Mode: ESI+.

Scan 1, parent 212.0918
- 86.097/28
- 89.060/250 "C4H9O2+ (C6H5NO2 lost)"
- 107.070/19
- 114.055/64 "C5H8NO2+ (C5H6O2 lost)"
- 116.071/22
- 120.081/22
- 124.039/17
- 128.018/38
- 129.103/16
- 133.032/18
- 133.086/117
- 137.060/13
- 138.091/20
- 141.999/27
- 148.076/17
- 151.096/27
- 161.942/13
- 166.087/40
- 177.112/22
- 184.097/999 "C9H14NO3+ (CO lost)"
- 194.081/23
- 195.123/215
- 212.092/628 "C10H14NO4+ (precursor)"
Interpretation: The ion is C10H14NO4+. (p = 0.98). Observed at 63 s.

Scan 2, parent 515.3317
- 86.097/276 "C5H12N+"
- 101.071/6
- 110.071/16 "C5H8N3+"
- 112.087/20 "C5H10N3+"
- 115.087/34 "C5H11N2O+"
- 116.071/36 "C5H10NO2+"
- 130.098/13 "C5H12N3O+"
- 131.118/92 "C6H15N2O+"
- 142.098/36 "C6H12N3O+"
- 157.108/8
- 158.093/89 "C6H12N3O2+"
- 166.086/8
- 175.119/147 "C6H15N4O2+"
- 182.129/17 "C9H16N3O+"
- 183.113/27 "C9H15N2O2+"
- 200.141/23
- 208.097/17 "C11H14NO3+"
- 210.124/12 "C10H16N3O2+"
- 214.155/14 "C10H20N3O2+"
- 225.123/57 "C11H17N2O3+"
- 242.150/127 "C11H20N3O3+"
- 257.161/71 "C11H21N4O3+"
- 274.188/22 "C11H24N5O3+"
- 283.124/9
- 296.159/114 "C12H20N6O3+•"
- 296.190/9
- 297.192/7
- 324.206/8
- 341.221/10
- 367.210/24 "C16H27N6O4+ (C6H16N2O2 lost)"
- 368.194/18 "C16H26N5O5+ (C6H17N3O lost)"
- 385.221/15 "C16H29N6O5+ (C6H14N2O lost)"
- 480.293/10
- 481.279/8
- 498.309/24
- 515.330/999 "C22H43N8O6+ (precursor)"
Interpretation: Ion C22H43N8O6+, likely [M+H]+ of C22H42N8O6; structure open. (p = 0.98). Observed at 64 s.
Candidates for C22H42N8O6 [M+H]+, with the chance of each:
CC(C)CC(N)C(=O)NC(CCC(N)=O)C(=O)NC(C(=O)NC(CCCNC(=N)N)C(=O)O)C(C)C (in silico), p=8%
CCC(C)C(N)C(=O)NC(CCC(N)=O)C(=O)NC(C(=O)NC(CCCNC(=N)N)C(=O)O)C(C)C (in silico), p=3%
none of these, p=89%

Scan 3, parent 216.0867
- 76.040/312 "C2H6NO2+ (C7H8O3 lost)"
- 79.055/25
- 81.033/17
- 81.070/133 "C6H9+ (C3H5NO5 lost)"
- 82.065/28
- 95.049/112 "C6H7O+ (C3H7NO4 lost)"
- 96.081/28
- 97.065/17
- 99.044/41 "C5H7O2+ (C4H7NO3 lost)"
- 102.019/10
- 109.065/16
- 110.060/16
- 113.060/359 "C6H9O2+ (C3H5NO3 lost)"
- 116.071/44 "C5H10NO2+ (C4H4O3 lost)"
- 117.074/32
- 123.044/109 "C7H7O2+ (C2H7NO3 lost)"
- 124.076/290 "C7H10NO+ (C2H4O4 lost)"
- 128.071/61 "C6H10NO2+ (C3H4O3 lost)"
- 128.107/26
- 141.055/89 "C7H9O3+ (C2H5NO2 lost)"
- 142.086/11
- 152.071/394 "C8H10NO2+ (CH2O2 + H2O lost)"
- 156.066/36
- 159.065/40 "C7H11O4+ (C2H3NO lost)"
- 170.081/999 "C8H12NO3+ (CH2O2 lost)"
- 180.066/583 "C9H10NO3+ (2 H2O lost)"
- 198.076/298 "C9H12NO4+ (H2O lost)"
- 216.087/70 "C9H14NO5+ (precursor)"
Interpretation: Ion C9H14NO5+, likely [M+H]+ of C9H13NO5; structure open. Likely class: Carboxylic acids and derivatives. (p = 0.96). Observed at 66 s.

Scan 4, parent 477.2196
- 84.045/204 "C4H6NO+"
- 86.097/333 "C5H12N+"
- 101.071/104 "C4H9N2O+"
- 102.055/145 "C4H8NO2+"
- 112.076/29
- 118.086/230 "C5H12NO2+"
- 130.051/32
- 140.071/307 "C7H10NO2+"
- 141.066/35
- 159.077/53 "C6H11N2O3+"
- 168.066/164 "C8H10NO3+"
- 170.046/44 "C7H8NO4+"
- 173.129/24
- 183.113/442 "C9H15N2O2+"
- 185.093/128 "C8H13N2O3+"
- 186.077/32
- 187.145/40
- 195.077/31
- 203.103/776 "C8H15N2O4+"
- 211.108/62 "C10H15N2O3+"
- 212.092/67 "C10H14NO4+"
- 213.087/52 "C9H13N2O4+"
- 217.083/79 "C8H13N2O5+"
- 229.119/999 "C10H17N2O4+"
- 229.154/236
- 231.098/739 "C9H15N2O5+"
- 231.121/33
- 241.083/50 "C10H13N2O5+"
- 245.078/65
- 247.129/246 "C10H19N2O5+"
- 259.094/36
- 261.146/55 "C11H21N2O5+"
- 342.131/63
- 360.140/198 "C14H22N3O8+ (C5H11NO2 lost)"
- 459.210/39
- 477.217/54 "C19H33N4O10+ (precursor)"
Interpretation: Ion C19H33N4O10+, likely [M+H]+ of C19H32N4O10; structure open. Likely class: Polypeptides. (p = 0.98). Observed at 68 s.
Candidates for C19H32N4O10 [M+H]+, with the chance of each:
CC(C)C(NC(=O)C(CCC(=O)O)NC(=O)C(CCC(=O)O)NC(=O)C(N)C(C)O)C(=O)O (in silico), p=16%
none of these, p=84%

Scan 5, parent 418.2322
- 84.045/35
- 86.097/226 "C5H12N+"
- 87.056/227 "C3H7N2O+"
- 90.055/14
- 99.055/14
- 101.071/158 "C4H9N2O+"
- 110.071/17
- 124.040/130 "C6H6NO2+"
- 127.050/25
- 141.066/31
- 142.123/33
- 143.118/82 "C7H15N2O+"
- 145.061/110 "C5H9N2O3+"
- 158.093/57 "C6H12N3O2+"
- 159.077/14
- 169.061/54 "C7H9N2O3+"
- 169.133/21
- 170.045/308 "C7H8NO4+"
- 172.072/17
- 186.088/109 "C7H12N3O3+"
- 187.072/432 "C7H11N2O4+"
- 187.144/999 "C9H19N2O2+"
- 200.139/12
- 204.098/634 "C7H14N3O4+"
- 215.140/276 "C10H19N2O3+"
- 216.143/30
- 228.135/39
- 230.114/14
- 247.130/13
- 299.172/16
- 329.183/42 "C14H25N4O5+ (C3H7NO2 lost)"
- 330.166/71 "C14H24N3O6+ (C3H8N2O lost)"
- 383.195/14
- 400.221/24
- 401.206/18
- 418.232/21 "C17H32N5O7+ (precursor)"
Interpretation: Ion C17H32N5O7+, likely [M+H]+ of C17H31N5O7; structure open. (p = 0.97). Observed at 72 s.
Candidates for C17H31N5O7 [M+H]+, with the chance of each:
CC(C)CC(NC(=O)C(N)C(C)O)C(=O)NC(CC(N)=O)C(=O)NC(C)C(=O)O (in silico), p=10%
CCC(C)C(NC(=O)C(N)C(C)O)C(=O)NC(CC(N)=O)C(=O)NC(C)C(=O)O (in silico), p=4%
none of these, p=86%

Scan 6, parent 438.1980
- 75.056/488 "C2H7N2O+"
- 84.044/124 "C4H6NO+"
- 90.055/51 "C3H8NO2+"
- 91.054/36
- 101.071/38
- 106.050/56 "C3H8NO3+"
- 110.071/47 "C5H8N3+"
- 120.081/999 "C8H10N+"
- 121.836/25
- 124.039/27
- 129.066/220 "C5H9N2O2+"
- 135.834/28
- 136.076/340 "C8H10NO+"
- 137.079/40
- 141.066/147 "C6H9N2O2+"
- 152.035/212 "C7H6NO3+"
- 158.093/47 "C6H12N3O2+"
- 159.077/64 "C6H11N2O3+"
- 169.061/564 "C7H9N2O3+"
- 186.088/873 "C7H12N3O3+"
- 203.103/223 "C8H15N2O4+"
- 204.106/160
- 205.097/28
- 208.117/27
- 216.098/52 "C8H14N3O4+"
- 231.112/41 "C13H15N2O2+"
- 235.083/46
- 235.108/92 "C12H15N2O3+"
- 253.119/418 "C12H17N2O4+ (C7H11N3O3 lost)"
- 288.137/67
- 316.128/50
- 333.157/125 "C16H21N4O4+ (C3H7NO3 lost)"
- 386.135/36
- 403.160/32
- 430.022/28
Interpretation: Ion C19H28N5O7+, likely [M+H]+ of C19H27N5O7; structure open. (p = 0.98). Observed at 72 s.
Candidates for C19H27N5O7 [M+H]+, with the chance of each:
NCC(=O)NC(CCC(N)=O)C(=O)NC(Cc1ccccc1)C(=O)NC(CO)C(=O)O (in silico), p=21%
none of these, p=79%

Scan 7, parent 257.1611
- 100.076/74 "C5H10NO+ (C6H11N3O2 lost)"
- 108.045/12
- 112.039/70 "C5H6NO2+ (C6H15N3O lost)"
- 114.055/9
- 116.071/77 "C5H10NO2+ (C6H11N3O lost)"
- 118.086/14
- 126.092/14
- 133.032/14
- 142.098/84 "C6H12N3O+ (C5H9NO2 lost)"
- 150.059/10
- 151.123/17
- 152.107/8
- 160.108/76 "C6H14N3O2+ (C5H7NO lost)"
- 163.087/9
- 168.089/15
- 197.129/311 "C10H17N2O2+ (CH4N2O lost)"
- 198.113/819 "C10H16NO3+ (CH5N3 lost)"
- 211.108/135 "C10H15N2O3+ (CH6N2 lost)"
- 240.135/21
- 257.161/999 "C11H21N4O3+ (precursor)"
Interpretation: Ion C11H21N4O3+, likely [M+H]+ of C11H20N4O3; structure open. (p = 0.99). Observed at 73 s.
Candidates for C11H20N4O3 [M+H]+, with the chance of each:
NC(N)=NCCCCC(=O)N1CCCC1C(=O)O (in silico), p=15%
none of these, p=85%

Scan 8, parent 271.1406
- 84.081/7
- 86.060/124 "C4H8NO+ (C7H11N3O3 lost)"
- 86.096/7
- 87.044/8
- 89.042/7
- 97.029/10
- 98.060/11
- 110.071/24 "C5H8N3+ (C6H11NO4 lost)"
- 111.056/40 "C5H7N2O+ (C6H12N2O3 lost)"
- 112.076/6
- 112.087/10
- 114.055/43 "C5H8NO2+ (C6H11N3O2 lost)"
- 116.071/78 "C5H10NO2+ (C6H9N3O2 lost)"
- 128.082/426 "C5H10N3O+ (C6H9NO3 lost)"
- 128.107/16
- 130.098/95 "C5H12N3O+ (C6H7NO3 lost)"
- 133.032/29
- 134.035/24
- 137.108/8
- 155.081/11
- 156.077/410 "C6H10N3O2+ (C5H9NO2 lost)"
- 158.093/46 "C6H12N3O2+ (C5H7NO2 lost)"
- 165.102/155 "C9H13N2O+ (C2H6N2O3 lost)"
- 166.087/76 "C9H12NO2+ (C2H7N3O2 lost)"
- 168.102/7
- 174.087/200 "C6H12N3O3+ (C5H7NO lost)"
- 184.097/14
- 190.097/15
- 193.097/8
- 207.082/7
- 208.109/8
- 211.108/595 "C10H15N2O3+ (CH4N2O lost)"
- 212.092/289 "C10H14NO4+ (CH5N3 lost)"
- 236.103/16
- 253.130/49 "C11H17N4O3+ (H2O lost)"
- 271.141/999 "C11H19N4O4+ (precursor)"
Interpretation: Ion C11H19N4O4+, likely [M+H]+ of C11H18N4O4; structure open. (p = 1.00). Observed at 74 s.
Candidates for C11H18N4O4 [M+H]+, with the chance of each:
N=C(N)NCCCC(=O)C(=O)N1CCCC1C(=O)O (in silico), p=19%
none of these, p=81%

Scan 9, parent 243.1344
- 84.045/565 "C4H6NO+ (C7H13NO3 lost)"
- 84.081/47 "C5H10N+ (C6H9NO4 lost)"
- 86.097/999 "C5H12N+ (C6H7NO4 lost)"
- 114.055/76 "C5H8NO2+ (C6H11NO2 lost)"
- 115.088/35
- 120.007/41
- 129.066/90 "C5H9N2O2+ (C6H10O2 lost)"
- 129.103/39
- 132.102/623 "C6H14NO2+ (C5H5NO2 lost)"
- 141.066/90 "C6H9N2O2+ (C5H10O2 lost)"
- 175.119/92
- 197.129/549 "C10H17N2O2+ (CH2O2 lost)"
- 198.075/49
- 226.071/58
- 243.136/202 "C11H19N2O4+ (precursor)"
Interpretation: The ion is C11H19N2O4+. (p = 1.00). Observed at 75 s.

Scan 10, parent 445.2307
- 84.045/11
- 86.097/104 "C5H12N+"
- 89.071/11
- 116.071/18
- 130.050/19
- 157.133/11
- 183.113/47 "C9H15N2O2+"
- 185.092/29
- 199.108/65 "C9H15N2O3+"
- 200.103/12
- 201.124/34
- 215.139/22
- 216.143/25
- 217.119/999 "C9H17N2O4+"
- 229.118/48 "C10H17N2O4+"
- 243.109/14
- 245.114/35
- 298.153/12
- 314.135/13
- 332.146/15
- 415.160/23
- 427.233/12
- 445.228/14 "C19H33N4O8+ (precursor)"
Interpretation: Ion C19H33N4O8+, likely [M+H]+ of C19H32N4O8; structure open. (p = 0.95). Observed at 75 s.
Candidates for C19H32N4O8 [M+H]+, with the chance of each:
CCC(C)C(NC(=O)C(N)CC(=O)O)C(=O)N1CCCC1C(=O)NC(C(=O)O)C(C)O (in silico), p=7%
CC(C)CC(NC(=O)C(N)CC(=O)O)C(=O)N1CCCC1C(=O)NC(C(=O)O)C(C)O (in silico), p=5%
CC(C)C(NC(=O)C(N)CCC(=O)O)C(=O)N1CCCC1C(=O)NC(C(=O)O)C(C)O (in silico), p=3%
none of these, p=85%

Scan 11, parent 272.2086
- 84.081/12
- 86.097/39 "C5H12N+ (C7H14N4O2 lost)"
- 89.108/27 "C4H13N2+ (C8H13N3O2 lost)"
- 97.076/40 "C5H9N2+ (C7H17N3O2 lost)"
- 114.092/217 "C6H12NO+ (C6H14N4O lost)"
- 114.103/664 "C5H12N3+ (C7H14N2O2 lost)"
- 116.071/86 "C5H10NO2+ (C7H16N4 lost)"
- 128.082/16
- 129.086/7
- 129.102/35 "C6H13N2O+ (C6H13N3O lost)"
- 130.086/9
- 131.129/16
- 133.032/11
- 135.028/11
- 141.114/15
- 142.087/63 "C7H12NO2+ (C5H14N4 lost)"
- 142.098/12
- 156.077/13
- 157.081/10
- 172.097/14
- 212.111/20
- 212.176/8
- 213.096/11
- 213.158/16
- 230.186/26
- 231.171/9
- 237.172/11
- 238.156/18
- 254.198/14
- 255.182/13
- 272.209/999 "C12H26N5O2+ (precursor)"
Interpretation: Ion C12H26N5O2+, likely [M+H]+ of C12H25N5O2; structure open. (p = 0.95). Observed at 76 s.
Candidates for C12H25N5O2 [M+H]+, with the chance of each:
CC(=O)NC(C(=O)NCCCCNC(=N)N)C(C)C (in silico), p=20%
CCC(C)C(NC=O)C(=O)NCCCCNC(=N)N (in silico), p=3%
none of these, p=77%

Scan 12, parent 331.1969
- 83.060/119 "C4H7N2+"
- 84.045/62 "C4H6NO+"
- 84.081/157 "C5H10N+"
- 86.097/999 "C5H12N+"
- 87.055/45 "C3H7N2O+"
- 89.071/72 "C3H9N2O+"
- 90.055/66 "C3H8NO2+"
- 98.097/114 "C6H12N+"
- 101.071/62 "C4H9N2O+"
- 104.071/45 "C4H10NO2+"
- 114.055/51 "C5H8NO2+"
- 116.071/83 "C5H10NO2+"
- 118.086/83 "C5H12NO2+"
- 127.087/69 "C6H11N2O+"
- 129.066/46 "C5H9N2O2+"
- 132.102/323 "C6H14NO2+ (C8H13N3O3 lost)"
- 141.102/69 "C7H13N2O+ (C7H14N2O4 lost)"
- 142.086/147 "C7H12NO2+ (C7H15N3O3 lost)"
- 143.117/46 "C7H15N2O+ (C7H12N2O4 lost)"
- 147.076/246 "C5H11N2O3+ (C9H16N2O2 lost)"
- 152.071/53 "C8H10NO2+ (C6H17N3O3 lost)"
- 154.098/243 "C7H12N3O+ (C7H15NO4 lost)"
- 155.082/178 "C7H11N2O2+ (C7H16N2O3 lost)"
- 157.134/620 "C8H17N2O+ (C6H10N2O4 lost)"
- 159.113/163 "C7H15N2O2+ (C7H12N2O3 lost)"
- 169.097/110 "C8H13N2O2+ (C6H14N2O3 lost)"
- 182.093/152 "C8H12N3O2+ (C6H15NO3 lost)"
- 183.077/62 "C8H11N2O3+ (C6H16N2O2 lost)"
- 183.113/61 "C9H15N2O2+ (C5H12N2O3 lost)"
- 185.129/272 "C9H17N2O2+ (C5H10N2O3 lost)"
- 186.124/361 "C8H16N3O2+ (C6H11NO3 lost)"
- 200.103/125 "C8H14N3O3+ (C6H13NO2 lost)"
- 203.139/52 "C9H19N2O3+ (C5H8N2O2 lost)"
- 214.119/96 "C9H16N3O3+ (C5H11NO2 lost)"
- 242.150/55 "C11H20N3O3+ (C3H7NO2 lost)"
- 313.187/259 "C14H25N4O4+ (H2O lost)"
Interpretation: Ion C14H27N4O5+, likely [M+H]+ of C14H26N4O5; structure open. (p = 0.94). Observed at 80 s.

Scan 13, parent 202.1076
- 87.044/82 "C4H7O2+ (C5H9NO2 lost)"
- 100.076/35
- 112.076/16 "C6H10NO+ (C3H6O3 lost)"
- 114.055/311 "C5H8NO2+ (C4H8O2 lost)"
- 116.071/999 "C5H10NO2+ (C4H6O2 lost)"
- 132.969/13
- 138.092/292 "C8H12NO+ (CH2O2 + H2O lost)"
- 140.072/13
- 156.102/310 "C8H14NO2+ (CH2O2 lost)"
- 166.086/33 "C9H12NO2+ (2 H2O lost)"
- 180.956/11
- 184.097/301 "C9H14NO3+ (H2O lost)"
- 202.108/518 "C9H16NO4+ (precursor)"
Interpretation: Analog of 3-hydroxypentanoyl proline (CCC(O)CC(=O)N1CCCC1C(=O)O); mass difference -14.0157, -CH2. Likely C9H15NO4, observed as [M+H]+. Most simply one CH2 fewer (demethylated form or lower homolog), position undetermined. The link is tentative. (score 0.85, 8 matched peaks). Observed at 81 s.

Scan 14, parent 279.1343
- 86.097/12
- 91.054/41 "C7H7+ benzyl/tropylium"
- 114.055/40 "C5H8NO2+ from *N1CCCC1C(=O)O"
- 116.071/999 "C5H10NO2+ from *N1CCCC1C(=O)O"
- 119.049/56 "C8H7O+ (C6H12N2O3 lost)"
- 121.065/14 "C8H9O+ (C6H10N2O3 lost)"
- 136.076/922 "C8H10NO+ tyrosine immonium"
- 147.044/35 "C9H7O2+ (C5H12N2O2 lost)"
- 262.108/43 "C14H16NO4+ (NH3 lost)"
- 279.135/200 "C14H19N2O4+ (precursor)"
Interpretation: Neutral formula C14H18N2O4 ([M+H]+); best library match tyrosyl-proline, SMILES NC(Cc1ccc(O)cc1)C(=O)N1CCCC1C(=O)O. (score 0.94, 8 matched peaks). Observed at 82 s.

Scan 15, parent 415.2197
- 86.097/104 "C5H12N+"
- 173.092/17
- 183.113/37
- 185.092/18
- 187.108/999 "C8H15N2O3+"
- 201.124/32
- 215.140/116 "C10H19N2O3+"
- 229.119/34
- 302.135/35
- 321.228/10
- 394.869/12
Interpretation: Ion C18H31N4O7+, likely [M+H]+ of C18H30N4O7; structure open. (p = 0.97). Observed at 82 s.

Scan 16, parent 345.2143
- 83.061/144 "C4H7N2+"
- 84.045/116 "C4H6NO+"
- 84.081/85 "C5H10N+"
- 86.097/320 "C5H12N+"
- 101.071/80 "C4H9N2O+"
- 115.086/39
- 116.071/34
- 118.086/956 "C5H12NO2+"
- 129.066/64 "C5H9N2O2+"
- 129.102/164 "C6H13N2O+"
- 130.087/71 "C6H12NO2+"
- 138.092/76 "C8H12NO+"
- 147.911/32
- 155.119/99 "C8H15N2O+ (C7H14N2O4 lost)"
- 157.098/172 "C7H13N2O2+ (C8H16N2O3 lost)"
- 157.134/36
- 182.129/999 "C9H16N3O+ (C6H13NO4 lost)"
- 183.113/977 "C9H15N2O2+ (C6H14N2O3 lost)"
- 189.123/198 "C8H17N2O3+ (C7H12N2O2 lost)"
- 200.140/339 "C9H18N3O2+ (C6H11NO3 lost)"
- 203.139/103 "C9H19N2O3+ (C6H10N2O2 lost)"
- 210.124/399 "C10H16N3O2+ (C5H13NO3 lost)"
- 211.109/146 "C10H15N2O3+ (C5H14N2O2 lost)"
- 228.135/289 "C10H18N3O3+ (C5H11NO2 lost)"
- 228.926/32
- 246.146/46 "C10H20N3O4+ (C5H9NO lost)"
- 255.322/32
- 259.202/93 "C13H27N2O3+ (C2H2N2O2 lost)"
- 327.203/569 "C15H27N4O4+ (H2O lost)"
- 328.186/49 "C15H26N3O5+ (NH3 lost)"
- 345.215/44 "C15H29N4O5+ (precursor)"
Interpretation: Ion formula probably C15H29N4O5+. (p = 0.77). Observed at 84 s.

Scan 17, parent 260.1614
- 75.056/36
- 83.061/326 "C4H7N2+ (C7H15NO4 lost)"
- 84.045/222 "C4H6NO+ (C7H16N2O3 lost)"
- 84.081/54 "C5H10N+ (C6H12N2O4 lost)"
- 85.084/41
- 86.097/999 "C5H12N+ (C6H10N2O4 lost)"
- 98.060/43 "C5H8NO+ (C6H14N2O3 lost)"
- 101.071/322 "C4H9N2O+ (C7H13NO3 lost)"
- 110.071/40 "C5H8N3+ (C6H14O4 lost)"
- 116.071/117 "C5H10NO2+ (C6H12N2O2 lost)"
- 129.066/345 "C5H9N2O2+ (C6H13NO2 lost)"
- 129.103/32
- 130.086/48 "C6H12NO2+ (C5H10N2O2 lost)"
- 132.102/977 "C6H14NO2+ (C5H8N2O2 lost)"
- 135.027/75
- 143.118/525 "C7H15N2O+ (C4H7NO3 lost)"
- 155.119/28
- 171.113/75 "C8H15N2O2+ (C3H7NO2 lost)"
- 182.129/208 "C9H16N3O+ (C2H6O3 lost)"
- 183.113/596 "C9H15N2O2+ (C2H7NO2 lost)"
- 189.124/586 "C8H17N2O3+ (C3H5NO lost)"
- 196.146/26
- 197.129/45 "C10H17N2O2+ (CH5NO2 lost)"
- 201.122/25
- 211.108/64 "C10H15N2O3+ (CH7NO lost)"
- 215.139/26
- 242.110/35
- 242.150/851 "C11H20N3O3+ (H2O lost)"
- 243.134/270 "C11H19N2O4+ (NH3 lost)"
- 260.161/45 "C11H22N3O4+ (precursor)"
Interpretation: Ion C11H22N3O4+, likely [M+H]+ of C11H21N3O4; structure open. Likely class: Carboxylic acids and derivatives. (p = 0.95). Observed at 84 s.
Candidates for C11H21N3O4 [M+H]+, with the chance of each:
Gln-Ile, CCC(C)C(NC(=O)C(N)CCC(N)=O)C(=O)O, p=13%
Gln-Leu, CC(C)CC(NC(=O)C(N)CCC(N)=O)C(=O)O, p=4%
none of these, p=83%

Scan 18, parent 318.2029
- 84.045/44 "C4H6NO+"
- 84.081/12
- 86.097/259 "C5H12N+"
- 88.040/15
- 96.045/10
- 99.055/11
- 101.071/112 "C4H9N2O+"
- 102.055/25
- 104.053/21
- 115.087/29
- 118.086/21
- 124.039/30
- 128.107/63 "C7H14NO+ (C7H14N2O4 lost)"
- 129.102/63 "C6H13N2O+ (C8H15NO4 lost)"
- 132.102/202 "C6H14NO2+ (C8H14N2O3 lost)"
- 141.066/263 "C6H9N2O2+ (C8H19NO3 lost)"
- 155.118/13
- 159.077/245 "C6H11N2O3+ (C8H17NO2 lost)"
- 173.129/999 "C8H17N2O2+ (C6H11NO3 lost)"
- 187.072/202 "C7H11N2O4+ (C7H17NO lost)"
- 187.108/15
- 201.124/301 "C9H17N2O3+ (C5H11NO2 lost)"
- 212.092/14
- 217.155/20
- 229.119/11
- 247.129/60 "C10H19N2O5+ (C4H9N lost)"
- 254.151/13
Interpretation: Ion C14H28N3O5+, likely [M+H]+ of C14H27N3O5; structure open. (p = 0.97). Observed at 87 s.
Candidates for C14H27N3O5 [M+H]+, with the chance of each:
Thr-Val-Val, CC(C)C(NC(=O)C(NC(=O)C(N)C(C)O)C(C)C)C(=O)O, p=15%
Ser-Leu-Val, CC(C)CC(NC(=O)C(N)CO)C(=O)NC(C(=O)O)C(C)C, p=3%
none of these, p=82%

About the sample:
Sample origin: Mus musculus
MS platform: Q Exactive
Material: feces
Data set: IHCair BSH mouse fecal QE
